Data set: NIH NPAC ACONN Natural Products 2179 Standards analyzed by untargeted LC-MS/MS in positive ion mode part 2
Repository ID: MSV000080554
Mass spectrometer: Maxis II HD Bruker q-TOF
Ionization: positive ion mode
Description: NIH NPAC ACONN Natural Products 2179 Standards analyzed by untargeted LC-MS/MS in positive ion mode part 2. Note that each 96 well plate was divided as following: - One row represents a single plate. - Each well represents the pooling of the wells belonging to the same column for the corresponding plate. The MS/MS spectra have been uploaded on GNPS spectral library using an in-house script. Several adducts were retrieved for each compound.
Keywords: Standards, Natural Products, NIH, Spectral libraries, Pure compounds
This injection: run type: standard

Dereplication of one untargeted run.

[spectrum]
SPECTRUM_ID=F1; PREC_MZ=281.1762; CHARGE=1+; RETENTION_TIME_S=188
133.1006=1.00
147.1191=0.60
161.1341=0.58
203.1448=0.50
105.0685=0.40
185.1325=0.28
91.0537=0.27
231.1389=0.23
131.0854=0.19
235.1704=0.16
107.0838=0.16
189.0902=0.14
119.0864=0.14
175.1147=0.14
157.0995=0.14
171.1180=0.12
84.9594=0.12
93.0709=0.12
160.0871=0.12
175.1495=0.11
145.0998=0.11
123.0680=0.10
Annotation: Composition C16H25O4+; not identified further. (p = 0.99)

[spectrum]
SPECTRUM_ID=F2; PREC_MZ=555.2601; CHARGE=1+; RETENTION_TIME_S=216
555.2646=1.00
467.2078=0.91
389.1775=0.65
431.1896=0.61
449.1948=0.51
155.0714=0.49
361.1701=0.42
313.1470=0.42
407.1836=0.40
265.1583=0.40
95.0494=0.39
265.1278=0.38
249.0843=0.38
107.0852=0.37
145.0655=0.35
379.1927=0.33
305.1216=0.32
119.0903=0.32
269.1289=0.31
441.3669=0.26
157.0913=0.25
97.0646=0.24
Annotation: Composition C31H39O9+; not identified further. (p = 0.99).
Possible structures for C31H40O10 [M+H-H2O]+ (probability): 30% Humilin B, COC(=O)CC1C(C)(C)C(OC(=O)C(C)C)C2(O)C(=O)C1(C)C1CCC3(C)C(c4ccoc4)OC(=O)CC3C13OC23; 70% something else

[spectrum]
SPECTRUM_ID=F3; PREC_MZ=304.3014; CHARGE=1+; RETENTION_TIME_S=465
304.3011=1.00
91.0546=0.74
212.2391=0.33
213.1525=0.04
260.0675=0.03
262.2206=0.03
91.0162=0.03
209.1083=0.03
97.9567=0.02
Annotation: Composition C21H38N+; not identified further. Likely class: Benzene and substituted derivatives. (p = 0.98)
